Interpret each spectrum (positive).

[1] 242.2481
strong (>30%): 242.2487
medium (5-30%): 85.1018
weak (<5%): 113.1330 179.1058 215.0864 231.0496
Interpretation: The ion is C15H32NO+. Estimated probability 0.98. Retention 5.9 min.
Fragment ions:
- m/z 242.2487 precursor
- m/z 113.1330 C8H17+
- m/z 85.1018 C6H13+

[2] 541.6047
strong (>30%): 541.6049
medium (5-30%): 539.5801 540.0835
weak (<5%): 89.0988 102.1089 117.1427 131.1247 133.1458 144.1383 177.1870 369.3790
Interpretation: Not annotated. Retention 6.6 min.

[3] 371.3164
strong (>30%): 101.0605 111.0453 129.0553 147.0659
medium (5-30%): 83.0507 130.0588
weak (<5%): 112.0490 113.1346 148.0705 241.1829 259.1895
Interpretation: Level 3: C22H42O4 | [M+H]+ | Di(2-ethylhexyl) adipate or isomer | CCCCC(CC)COC(=O)CCCCC(=O)OCC(CC)CCCC. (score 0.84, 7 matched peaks). Retention 7.4 min.
Fragment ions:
- m/z 147.0659 C6H11O4+
- m/z 129.0553 C6H9O3+
- m/z 111.0453 C6H7O2+
- m/z 101.0605 C5H9O2+

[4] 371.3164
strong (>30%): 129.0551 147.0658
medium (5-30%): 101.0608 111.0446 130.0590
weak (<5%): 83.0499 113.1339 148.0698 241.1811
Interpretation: Level 2: Di(2-ethylhexyl) adipate | C22H42O4 | [M+H]+ | CCCCC(CC)COC(=O)CCCCC(=O)OCC(CC)CCCC. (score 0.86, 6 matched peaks). Retention 7.5 min.
Fragment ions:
- m/z 241.1811 C14H25O3+ (*C(=O)CCCCC(=O)OCC(CC)CCCC)
- m/z 147.0658 C6H11O4+
- m/z 129.0551 C6H9O3+
- m/z 111.0446 C6H7O2+
- m/z 101.0608 C5H9O2+

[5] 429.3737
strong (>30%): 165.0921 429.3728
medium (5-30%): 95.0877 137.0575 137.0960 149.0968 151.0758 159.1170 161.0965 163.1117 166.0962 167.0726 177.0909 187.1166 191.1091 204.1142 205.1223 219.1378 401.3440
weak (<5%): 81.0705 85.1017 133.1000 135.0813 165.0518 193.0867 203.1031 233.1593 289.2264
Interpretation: The ion is C29H49O2+. Estimated probability 0.99. Retention 8.5 min.
Fragment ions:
- m/z 429.3728 precursor
- m/z 401.3440 C27H45O2+
- m/z 205.1223 C13H17O2+
- m/z 165.0921 C10H13O2+
- m/z 163.1117 C11H15O+
- m/z 161.0965 C11H13O+
- m/z 159.1170 C12H15+
- m/z 151.0758 C9H11O2+
- m/z 149.0968 C10H13O+
- m/z 137.0960 C9H13O+
- m/z 135.0813 C9H11O+
- m/z 85.1017 C6H13+
- m/z 81.0705 C6H9+

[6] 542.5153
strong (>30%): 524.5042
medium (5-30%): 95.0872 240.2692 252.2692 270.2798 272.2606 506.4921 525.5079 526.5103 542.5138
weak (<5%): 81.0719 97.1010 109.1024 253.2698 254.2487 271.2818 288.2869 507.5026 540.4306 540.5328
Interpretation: Ion C33H68NO4+, likely [M+H]+ of C33H67NO4; structure open. Estimated probability 1.00. Retention 8.6 min.
Fragment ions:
- m/z 542.5138 precursor
- m/z 524.5042 C33H66NO3+
- m/z 272.2606 C16H34NO2+
- m/z 270.2798 C17H36NO+
- m/z 252.2692 C17H34N+
- m/z 240.2692 C16H34N+

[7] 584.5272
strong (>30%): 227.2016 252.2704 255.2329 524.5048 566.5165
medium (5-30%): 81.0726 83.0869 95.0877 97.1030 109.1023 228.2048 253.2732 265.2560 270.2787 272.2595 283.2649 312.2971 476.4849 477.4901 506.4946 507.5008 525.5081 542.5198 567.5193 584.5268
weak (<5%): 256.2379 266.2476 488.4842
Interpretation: Ion C35H70NO5+, likely [M+H]+ of C35H69NO5; structure open. Estimated probability 0.93. Retention 8.8 min.
Fragment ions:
- m/z 584.5268 precursor
- m/z 566.5165 C35H68NO4+
- m/z 542.5198 C33H68NO4+
- m/z 524.5048 C33H66NO3+
- m/z 506.4946 C33H64NO2+
- m/z 488.4842 C33H62NO+
- m/z 476.4849 C32H62NO+
- m/z 283.2649 C18H35O2+
- m/z 272.2595 C16H34NO2+
- m/z 255.2329 C16H31O2+
- m/z 252.2704 C17H34N+
- m/z 227.2016 C14H27O2+
- m/z 109.1023 C8H13+
- m/z 83.0869 C6H11+

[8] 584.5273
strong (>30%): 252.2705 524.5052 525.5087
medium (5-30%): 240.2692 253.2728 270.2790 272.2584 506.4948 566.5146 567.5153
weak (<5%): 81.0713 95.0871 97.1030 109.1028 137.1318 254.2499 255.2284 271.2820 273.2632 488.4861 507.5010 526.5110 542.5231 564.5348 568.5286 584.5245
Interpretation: Ion C35H70NO5+, likely [M+H]+ of C35H69NO5; structure open. Estimated probability 0.99. Retention 9.0 min.
Fragment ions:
- m/z 584.5245 precursor
- m/z 566.5146 C35H68NO4+
- m/z 524.5052 C33H66NO3+
- m/z 506.4948 C33H64NO2+
- m/z 272.2584 C16H34NO2+
- m/z 252.2705 C17H34N+
- m/z 240.2692 C16H34N+
- m/z 81.0713 C6H9+

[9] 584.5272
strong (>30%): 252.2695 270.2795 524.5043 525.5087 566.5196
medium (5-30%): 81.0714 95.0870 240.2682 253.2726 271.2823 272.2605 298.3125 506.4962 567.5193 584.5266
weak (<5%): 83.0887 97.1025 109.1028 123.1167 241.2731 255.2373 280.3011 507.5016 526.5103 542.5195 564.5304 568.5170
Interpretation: Ion C35H70NO5+, likely [M+H]+ of C35H69NO5; structure open. Estimated probability 0.98. Retention 9.0 min.
Fragment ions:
- m/z 584.5266 precursor
- m/z 566.5196 C35H68NO4+
- m/z 524.5043 C33H66NO3+
- m/z 506.4962 C33H64NO2+
- m/z 298.3125 C19H40NO+
- m/z 272.2605 C16H34NO2+
- m/z 270.2795 C17H36NO+
- m/z 252.2695 C17H34N+
- m/z 95.0870 C7H11+

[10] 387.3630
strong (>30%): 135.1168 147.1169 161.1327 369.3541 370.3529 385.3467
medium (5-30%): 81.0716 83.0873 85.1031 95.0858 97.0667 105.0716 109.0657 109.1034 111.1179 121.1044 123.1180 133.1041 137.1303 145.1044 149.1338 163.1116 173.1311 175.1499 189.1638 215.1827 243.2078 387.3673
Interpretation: The ion is C27H47O+. Estimated probability 1.00. Retention 9.0 min.
Fragment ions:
- m/z 387.3673 precursor
- m/z 369.3541 C27H45+
- m/z 189.1638 C14H21+
- m/z 175.1499 C13H19+
- m/z 163.1116 C11H15O+
- m/z 161.1327 C12H17+
- m/z 149.1338 C11H17+
- m/z 147.1169 C11H15+
- m/z 135.1168 C10H15+
- m/z 123.1180 C9H15+
- m/z 111.1179 C8H15+
- m/z 109.0657 C7H9O+
- m/z 95.0858 C7H11+

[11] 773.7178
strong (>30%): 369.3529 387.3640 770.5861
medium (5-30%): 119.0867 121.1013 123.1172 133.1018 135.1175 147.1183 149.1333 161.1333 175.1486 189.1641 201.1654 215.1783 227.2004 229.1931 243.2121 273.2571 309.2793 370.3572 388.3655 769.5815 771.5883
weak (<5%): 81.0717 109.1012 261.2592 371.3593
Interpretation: The ion is C54H93O2+. Estimated probability 0.96. Retention 9.0 min.
Fragment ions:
- m/z 387.3640 C27H47O+
- m/z 369.3529 C27H45+
- m/z 309.2793 C20H37O2+
- m/z 261.2592 C19H33+
- m/z 243.2121 C18H27+
- m/z 201.1654 C15H21+
- m/z 189.1641 C14H21+
- m/z 175.1486 C13H19+
- m/z 161.1333 C12H17+
- m/z 149.1333 C11H17+
- m/z 147.1183 C11H15+
- m/z 135.1175 C10H15+
- m/z 133.1018 C10H13+
- m/z 123.1172 C9H15+
- m/z 121.1013 C9H13+
- m/z 119.0867 C9H11+
- m/z 109.1012 C8H13+

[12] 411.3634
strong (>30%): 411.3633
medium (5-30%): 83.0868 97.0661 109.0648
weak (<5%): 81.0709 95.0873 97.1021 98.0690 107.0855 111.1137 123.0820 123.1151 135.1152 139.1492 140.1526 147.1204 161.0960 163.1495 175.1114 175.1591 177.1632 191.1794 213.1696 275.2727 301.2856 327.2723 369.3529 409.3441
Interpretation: Ion C29H47O+, likely [M+H]+ of C29H46O; structure open. Class: Steroids and steroid derivatives. Estimated probability 0.95. Retention 9.1 min.
Candidates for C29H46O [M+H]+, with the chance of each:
- Stigmasta-4,22-dien-3-one, CCC(C=CC(C)C1CCC2C3CCC4=CC(=O)CCC4(C)C3CCC12C)C(C)C (49%)
- C=C(C)C(C)(C)CCC(C)C1CCC2C3CCC4=CC(=O)CCC4(C)C3CCC12C (4%)
- CCC(=CCC(C)C)C(C)C1CCC2C3CCC4=CC(=O)CCC4(C)C3CCC12C (4%)
- other (43%)
Fragment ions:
- m/z 411.3633 precursor
- m/z 369.3529 C27H45+
- m/z 163.1495 C12H19+
- m/z 161.0960 C11H13O+
- m/z 139.1492 C10H19+
- m/z 109.0648 C7H9O+
- m/z 97.1021 C7H13+
- m/z 97.0661 C6H9O+
- m/z 83.0868 C6H11+
- m/z 81.0709 C6H9+

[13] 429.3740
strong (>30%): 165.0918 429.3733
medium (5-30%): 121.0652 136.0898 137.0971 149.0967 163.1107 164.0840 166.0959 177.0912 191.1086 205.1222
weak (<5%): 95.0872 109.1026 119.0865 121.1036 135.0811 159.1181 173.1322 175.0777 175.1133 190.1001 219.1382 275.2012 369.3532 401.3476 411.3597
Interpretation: The ion is C29H49O2+. Estimated probability 0.98. Retention 9.1 min.
Candidates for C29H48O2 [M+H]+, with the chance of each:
- Cc1c(C)c2c(c(C)c1O)CCC(C)(C=CCC(C)CCCC(C)CCCC(C)C)O2 (26%)
- other (74%)
Fragment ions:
- m/z 429.3733 precursor
- m/z 219.1382 C14H19O2+
- m/z 191.1086 C12H15O2+
- m/z 177.0912 C11H13O2+
- m/z 165.0918 C10H13O2+
- m/z 164.0840 C10H12O2+•
- m/z 149.0967 C10H13O+
- m/z 137.0971 C9H13O+
- m/z 121.0652 C8H9O+

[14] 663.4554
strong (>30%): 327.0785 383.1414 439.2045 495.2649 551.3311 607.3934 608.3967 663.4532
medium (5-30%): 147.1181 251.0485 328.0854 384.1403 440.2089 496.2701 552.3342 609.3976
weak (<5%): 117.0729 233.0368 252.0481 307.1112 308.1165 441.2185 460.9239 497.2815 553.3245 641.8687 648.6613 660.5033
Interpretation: C42H63O4P, seen as [M+H]+. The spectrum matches Tris(2,4-di-tert-butylphenyl)phosphate, CC(C)(C)c1ccc(OP(=O)(Oc2ccc(C(C)(C)C)cc2C(C)(C)C)Oc2ccc(C(C)(C)C)cc2C(C)(C)C)c(C(C)(C)C)c1 (MSI level 2). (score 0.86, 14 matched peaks). Retention 9.5 min.
Fragment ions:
- m/z 663.4532 precursor
- m/z 607.3934 C38H56O4P+
- m/z 551.3311 C34H48O4P+
- m/z 439.2045 C26H32O4P+
- m/z 383.1414 C22H24O4P+
- m/z 327.0785 C18H16O4P+

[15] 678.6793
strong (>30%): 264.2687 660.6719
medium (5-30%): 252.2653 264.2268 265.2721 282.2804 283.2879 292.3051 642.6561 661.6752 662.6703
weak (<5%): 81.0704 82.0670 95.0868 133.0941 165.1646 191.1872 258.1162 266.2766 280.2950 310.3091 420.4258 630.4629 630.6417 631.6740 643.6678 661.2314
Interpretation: Level 3: Cer 18:1;O2/26:0 | C44H87NO3 | [M+H]+. Retention 9.6 min.
Fragment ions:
- m/z 660.6719 C44H86NO2+
- m/z 642.6561 C44H84NO+
- m/z 282.2804 C18H36NO+
- m/z 264.2687 C18H34N+
- m/z 95.0868 C7H11+
- m/z 81.0704 C6H9+

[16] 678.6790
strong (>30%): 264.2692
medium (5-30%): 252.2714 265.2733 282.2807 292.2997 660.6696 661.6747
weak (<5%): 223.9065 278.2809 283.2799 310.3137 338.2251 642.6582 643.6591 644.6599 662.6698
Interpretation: Lipid: Cer 18:1;O2/26:0 (C44H87NO3, [M+H]+). Retention 9.6 min.
Fragment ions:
- m/z 660.6696 C44H86NO2+
- m/z 642.6582 C44H84NO+
- m/z 282.2807 C18H36NO+
- m/z 264.2692 C18H34N+

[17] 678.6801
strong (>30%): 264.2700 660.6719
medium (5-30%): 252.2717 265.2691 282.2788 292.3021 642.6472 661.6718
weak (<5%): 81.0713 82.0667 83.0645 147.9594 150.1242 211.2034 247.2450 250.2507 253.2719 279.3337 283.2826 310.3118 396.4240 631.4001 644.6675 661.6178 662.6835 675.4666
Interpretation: Head-group and chain ions give ceramide: Cer 18:1;O2/26:0, C44H87NO3, [M+H]+. Retention 9.7 min.
Fragment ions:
- m/z 660.6719 C44H86NO2+
- m/z 292.3021 C20H38N+
- m/z 264.2700 C18H34N+

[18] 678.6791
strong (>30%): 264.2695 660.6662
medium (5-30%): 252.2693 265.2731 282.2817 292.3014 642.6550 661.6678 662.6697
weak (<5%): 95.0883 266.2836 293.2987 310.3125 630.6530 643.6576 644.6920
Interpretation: Level 3: Cer 18:1;O2/26:0 | C44H87NO3 | [M+H]+. Retention 9.7 min.
Fragment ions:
- m/z 660.6662 C44H86NO2+
- m/z 642.6550 C44H84NO+
- m/z 292.3014 C20H38N+
- m/z 282.2817 C18H36NO+
- m/z 264.2695 C18H34N+
- m/z 252.2693 C17H34N+

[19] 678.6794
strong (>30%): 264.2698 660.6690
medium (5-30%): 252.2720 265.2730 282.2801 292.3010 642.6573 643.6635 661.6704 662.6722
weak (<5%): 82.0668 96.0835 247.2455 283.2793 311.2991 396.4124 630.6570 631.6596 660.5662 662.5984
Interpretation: [M+H]+ of Cer 18:1;O2/26:0, C44H87NO3 (rule-based lipid annotation). Double-bond positions are not determined. Retention 9.7 min.
Fragment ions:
- m/z 660.6690 C44H86NO2+
- m/z 642.6573 C44H84NO+
- m/z 292.3010 C20H38N+
- m/z 282.2801 C18H36NO+
- m/z 264.2698 C18H34N+

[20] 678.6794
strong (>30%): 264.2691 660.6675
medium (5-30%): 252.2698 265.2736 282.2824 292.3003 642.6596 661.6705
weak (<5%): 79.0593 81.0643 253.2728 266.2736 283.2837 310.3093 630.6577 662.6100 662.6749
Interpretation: Fragments are those of a ceramide. Mass fits Cer 18:1;O2/26:0, C44H87NO3, as [M+H]+. Double-bond positions are not determined. Retention 9.7 min.
Fragment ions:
- m/z 660.6675 C44H86NO2+
- m/z 642.6596 C44H84NO+
- m/z 630.6577 C43H84NO+
- m/z 292.3003 C20H38N+
- m/z 264.2691 C18H34N+
- m/z 252.2698 C17H34N+

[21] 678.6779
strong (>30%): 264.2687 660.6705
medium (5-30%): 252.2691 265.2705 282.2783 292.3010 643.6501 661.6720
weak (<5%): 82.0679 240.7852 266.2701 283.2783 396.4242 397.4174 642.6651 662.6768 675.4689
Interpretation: Cer 18:1;O2/26:0, C44H87NO3, [M+H]+; ceramide by its class-specific fragments. Double-bond positions are not determined. Retention 9.8 min.
Fragment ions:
- m/z 660.6705 C44H86NO2+
- m/z 292.3010 C20H38N+
- m/z 264.2687 C18H34N+
- m/z 252.2691 C17H34N+

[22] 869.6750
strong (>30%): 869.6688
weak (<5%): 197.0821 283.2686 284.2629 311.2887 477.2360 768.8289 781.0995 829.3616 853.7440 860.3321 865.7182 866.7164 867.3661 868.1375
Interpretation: Not annotated. Retention 9.8 min.

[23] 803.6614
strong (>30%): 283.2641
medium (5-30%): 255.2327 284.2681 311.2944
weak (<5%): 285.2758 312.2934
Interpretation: Not annotated. Retention 9.9 min.

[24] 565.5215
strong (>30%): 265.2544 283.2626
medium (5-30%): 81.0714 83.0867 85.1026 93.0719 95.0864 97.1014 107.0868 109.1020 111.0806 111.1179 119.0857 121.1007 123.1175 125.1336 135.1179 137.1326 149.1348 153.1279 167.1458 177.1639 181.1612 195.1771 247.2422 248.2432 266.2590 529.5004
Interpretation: The ion is C36H69O4+. Estimated probability 1.00. Retention 10.0 min.
Fragment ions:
- m/z 529.5004 C36H65O2+
- m/z 265.2544 C18H33O+
- m/z 247.2422 C18H31+
- m/z 177.1639 C13H21+
- m/z 153.1279 C10H17O+
- m/z 137.1326 C10H17+
- m/z 135.1179 C10H15+
- m/z 125.1336 C9H17+
- m/z 123.1175 C9H15+
- m/z 119.0857 C9H11+
- m/z 111.1179 C8H15+
- m/z 111.0806 C7H11O+
- m/z 109.1020 C8H13+
- m/z 107.0868 C8H11+
- m/z 97.1014 C7H13+
- m/z 95.0864 C7H11+
- m/z 85.1026 C6H13+
- m/z 83.0867 C6H11+

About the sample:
Sample origin: Homo sapiens
Instrument: maXis
Preparation in this study: Swab heads extracted with 90% ethanol, sonicated, dried and resuspended; RP-HPLC (Kinetex C18) with Bruker Impact HD qTOF, positive ESI, data-dependent MS/MS, 13 min gradient.
This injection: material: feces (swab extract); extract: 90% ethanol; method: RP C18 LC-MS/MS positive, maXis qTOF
Project: AMG 500 antibiotics 09222016
Tags: Fecal, American Gut, antibiotic
